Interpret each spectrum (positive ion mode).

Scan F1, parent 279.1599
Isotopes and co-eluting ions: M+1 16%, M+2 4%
30-100%:
149.023 [C8H5O3+]
10-30%:
219.058
0-10%:
95.086 [C7H11+]
Interpretation: Composition C16H23O4+; not identified further. Likely class: Benzene and substituted derivatives. Retention 5.5 min. CE 30.
Chance of each structure for C16H22O4 [M+H]+: Dibutyl phthalate, CCCCOC(=O)c1ccccc1C(=O)OCCCC (0.30); Diisobutyl phthalate, CC(C)COC(=O)c1ccccc1C(=O)OCC(C)C (0.03); Octyl hydrogen phthalate, CCCCCCCCOC(=O)c1ccccc1C(=O)O (0.03); something else (0.64)

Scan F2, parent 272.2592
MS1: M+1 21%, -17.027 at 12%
30-100%:
57.070 [C4H9+],62.060 [C2H8NO+],73.029 [C3H5O2+],226.253 [C15H32N+],230.141,272.259 [C16H34NO2+ (precursor)]
10-30%:
71.086 [C5H11+],231.123,254.250 [C16H32NO+]
Interpretation: NAE 14:0, C16H33NO2, [M+H]+; N-acylethanolamine by its class-specific fragments. Branching and the place of the chain on the backbone are not determined. Retention 5.5 min. CE 30.

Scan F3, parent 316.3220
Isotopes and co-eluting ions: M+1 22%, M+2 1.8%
30-100%:
106.087,316.323 [C19H42NO2+ (precursor)]
10-30%:
57.070 [C4H9+],71.086 [C5H11+],88.076
0-10%:
60.045,70.065,73.029 [C3H5O2+],81.070,85.101 [C6H13+],87.044,102.092,107.090,123.117,134.082,202.108,244.264 [C15H34NO+],256.265 [C16H34NO+],270.280 [C17H36NO+],271.283,298.275,298.313
Interpretation: Composition C19H42NO2+; not identified further. Retention 5.5 min. CE 30.

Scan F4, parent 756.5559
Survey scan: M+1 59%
30-100%:
184.074 [C5H15NO4P+]
0-10%:
86.096 [C5H12N+],125.001,184.052,184.095,185.077,265.971,275.252,467.105,708.186
Interpretation: Fragments are those of a phosphatidylcholine. Mass fits PC 34:3, C42H78NO8P, as [M+H]+. Retention 5.6 min. CE 30.

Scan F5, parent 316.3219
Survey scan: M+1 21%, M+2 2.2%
30-100%:
57.070 [C4H9+],60.045,88.076,106.087,107.090
10-30%:
71.086 [C5H11+],85.101 [C6H13+],282.280 [C18H36NO+]
0-10%:
58.073,70.065,71.069,72.089,73.984,74.060,86.105,89.079,108.091,109.102,122.083,270.281,271.282,300.291 [C18H38NO2+]
Interpretation: Composition C19H42NO2+; not identified further. Retention 5.5 min. CE 30.

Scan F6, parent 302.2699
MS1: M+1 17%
30-100%:
57.070 [C4H9+],74.060 [C3H8NO+],120.066 [C4H10NO3+],302.269 [C17H36NO3+ (precursor)]
10-30%:
71.086 [C5H11+],85.101 [C6H13+],88.076 [C4H10NO+],102.055 [C4H8NO2+],116.071 [C5H10NO2+],240.269 [C16H34N+],256.265 [C16H34NO+]
0-10%:
56.050 [C3H6N+],58.065 [C3H8N+],73.029 [C3H5O2+],74.065,102.092 [C5H12NO+],106.087 [C4H12NO2+],123.118 [C9H15+],212.238 [C14H30N+],241.272,284.259 [C17H34NO2+],284.296
Interpretation: Ion C17H36NO3+, likely [M+H]+ of C17H35NO3; structure open. Retention 5.5 min. CE 30.

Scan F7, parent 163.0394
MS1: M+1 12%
30-100%:
163.040 [C9H7O3+ (precursor)]
10-30%:
135.045 [C8H7O2+]
0-10%:
107.049 [C7H7O+],113.964,133.029 [C8H5O2+],135.081
Interpretation: Composition C9H7O3+; not identified further. Retention 5.5 min. CE 30.

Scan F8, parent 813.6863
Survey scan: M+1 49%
30-100%:
184.074 [C5H15NO4P+]
0-10%:
86.097 [C5H12N+],104.107,125.001,184.052,185.077
Interpretation: sphingomyelin; SM 42:2;O2; C47H93N2O6P; [M+H]+. Retention 5.5 min. CE 30.

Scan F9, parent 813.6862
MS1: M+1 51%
30-100%:
184.074 [C5H15NO4P+]
0-10%:
86.097 [C5H12N+],104.107,125.000,185.077
Interpretation: SM 42:2;O2, C47H93N2O6P, [M+H]+; sphingomyelin by its class-specific fragments. Only the total of carbons and double bonds is known. Retention 5.5 min. CE 30.

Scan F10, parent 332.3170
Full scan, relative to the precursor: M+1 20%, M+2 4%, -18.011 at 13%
30-100%:
57.070 [C4H9+],71.086 [C5H11+],85.102 [C6H13+],122.082 [C4H12NO3+],332.317 [C19H42NO3+ (precursor)]
10-30%:
56.050 [C3H6N+],58.065 [C3H8N+],74.060 [C3H8NO+],88.076 [C4H10NO+],284.295 [C18H38NO+]
0-10%:
67.087,118.087 [C5H12NO2+],201.240,280.029
Interpretation: Composition C19H42NO3+; not identified further. Retention 5.6 min. CE 30.

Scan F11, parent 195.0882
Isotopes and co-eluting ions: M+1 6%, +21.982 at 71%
30-100%:
135.045,153.078 [C6H9N4O+]
10-30%:
58.065 [C3H8N+],67.030 [C3H3N2+],89.060
0-10%:
45.034 [C2H5O+],61.031,126.972,131.951,136.048
Interpretation: Composition C8H11N4O2+; not identified further. Retention 5.5 min. CE 30.

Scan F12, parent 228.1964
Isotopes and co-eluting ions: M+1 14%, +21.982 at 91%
30-100%:
81.070 [C6H9+],83.086 [C6H11+],95.086 [C7H11+],109.101 [C8H13+]
10-30%:
55.054 [C4H7+],67.054 [C5H7+],69.070 [C5H9+],97.101 [C7H13+],119.086 [C9H11+],133.102 [C10H13+],175.149 [C13H19+],212.066
0-10%:
57.070 [C4H9+],85.065 [C5H9O+],93.070 [C7H9+],96.089,97.065 [C6H9O+],107.086 [C8H11+],111.081 [C7H11O+],123.118 [C9H15+],147.117 [C11H15+],193.159 [C13H21O+]
Interpretation: Composition C13H26NO2+; not identified further. Likely class: Fatty Acyls. Retention 5.5 min. CE 30.

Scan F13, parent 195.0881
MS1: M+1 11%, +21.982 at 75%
30-100%:
135.044,153.077 [C6H9N4O+]
10-30%:
57.070 [C4H9+],58.065 [C3H8N+],67.029 [C3H3N2+],89.060,131.951
0-10%:
92.967,107.086,121.068,149.962
Interpretation: Composition C8H11N4O2+; not identified further. Retention 5.5 min. CE 30.

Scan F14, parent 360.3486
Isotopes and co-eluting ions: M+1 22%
30-100%:
270.281 [C17H36NO+],360.350 [C21H46NO3+ (precursor)]
10-30%:
57.070 [C4H9+],88.076 [C4H10NO+],271.285
0-10%:
59.983,114.073,150.881,202.108,288.293,298.311 [C19H40NO+],342.337
Interpretation: Composition C21H46NO3+; not identified further. Retention 5.5 min. CE 30.
Chance of each structure for C21H46NO3 [M]+: CCCCCCCCCCCCCCC[N+](CCO)(CCO)CCO (in silico) (0.12); something else (0.88)

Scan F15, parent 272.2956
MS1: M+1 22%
30-100%:
272.295 [C17H38NO+ (precursor)]
10-30%:
57.070 [C4H9+],62.060 [C2H8NO+],71.086 [C5H11+],230.141
0-10%:
73.029,85.102 [C6H13+],88.054,231.125,254.248
Interpretation: Ion C17H38NO+, likely [M+H]+ of C17H37NO; structure open. Retention 5.5 min. CE 30.
Chance of each structure for C17H37NO [M+H]+: CCCCCCCCCCCCCC(C)NCCO (in silico) (0.17); something else (0.83)

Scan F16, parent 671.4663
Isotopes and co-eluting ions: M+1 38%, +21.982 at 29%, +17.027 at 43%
30-100%:
81.070 [C6H9+],95.086 [C7H11+],109.102 [C8H13+],155.011 [C3H8O5P+],261.222 [C18H29O+],313.275 [C19H37O3+],573.490 [C37H65O4+]
10-30%:
71.086 [C5H11+],83.086 [C6H11+],85.102 [C6H13+],93.070 [C7H9+],97.101 [C7H13+],107.086 [C8H11+],121.102 [C9H13+],123.117 [C9H15+],135.117 [C10H15+],149.133 [C11H17+],161.133 [C12H17+],173.134 [C13H17+],243.211 [C18H27+],317.248 [C21H33O2+],335.258
Interpretation: Ion C37H68O8P+, likely [M+H]+ of C37H67O8P; structure open. Likely class: Glycerophospholipids. Retention 5.5 min. CE 30.

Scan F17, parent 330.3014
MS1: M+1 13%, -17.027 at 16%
30-100%:
87.044 [C4H7O2+],88.076 [C4H10NO+],270.280 [C17H36NO+],330.301 [C19H40NO3+ (precursor)]
10-30%:
53.990,71.086 [C5H11+],123.118 [C9H15+],137.037,143.096,249.262,305.062
Interpretation: Composition C19H40NO3+; not identified further. Retention 5.5 min. CE 30.
Chance of each structure for C19H39NO3 [M+H]+: CCCCCCCCCCCCCN(CCO)CCOC(C)=O (in silico) (0.14); something else (0.86)

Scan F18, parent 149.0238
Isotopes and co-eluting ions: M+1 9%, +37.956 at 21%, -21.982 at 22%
30-100%:
149.024 [C8H5O3+ (precursor)]
10-30%:
121.029 [C7H5O2+]
0-10%:
59.049,65.039 [C5H5+],67.935,93.034 [C6H5O+],93.070,108.045,111.044,121.040,121.102,122.032,126.055,126.972,144.983,146.981
Interpretation: Composition C8H5O3+; not identified further. Retention 5.5 min. CE 30.

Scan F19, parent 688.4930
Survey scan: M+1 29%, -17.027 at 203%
30-100%:
81.070 [C6H9+],95.086 [C7H11+],573.489
10-30%:
83.086 [C6H11+],85.102 [C6H13+],89.060,93.070 [C7H9+],97.102 [C7H13+],107.086 [C8H11+],109.101 [C8H13+],121.101 [C9H13+],123.117 [C9H15+],135.118 [C10H15+],155.011 [C3H8O5P+],239.238 [C16H31O+],261.223 [C18H29O+],313.274 [C19H37O3+],574.491
0-10%:
133.086,133.102 [C10H13+],161.133 [C12H17+],335.258 [C21H35O3+]
Interpretation: Composition C37H71NO8P+; not identified further. Retention 5.6 min. CE 30.

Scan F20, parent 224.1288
30-100%:
58.065 [C3H8N+],93.070 [C7H9+],121.065 [C8H9O+],155.975,165.055 [C9H9O3+],177.957,200.973,224.129 [C12H18NO3+ (precursor)]
10-30%:
60.081 [C3H10N+],137.965,156.982,178.992
0-10%:
57.070 [C4H9+],79.055 [C6H7+],159.946,174.994,179.997,216.127,220.914
Interpretation: Composition C12H18NO3+; not identified further. Retention 5.5 min. CE 30.

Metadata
Sample origin: Acinetobacter johnsonii
MS platform: Thermo Orbitrap Exploris 120
Group: psychrophile
Strain: isolate F22
Material: sterilized milk culture
Treatment: psychrophilic isolate inoculated, 6.5 C for 10 days
Method: positive ion mode
This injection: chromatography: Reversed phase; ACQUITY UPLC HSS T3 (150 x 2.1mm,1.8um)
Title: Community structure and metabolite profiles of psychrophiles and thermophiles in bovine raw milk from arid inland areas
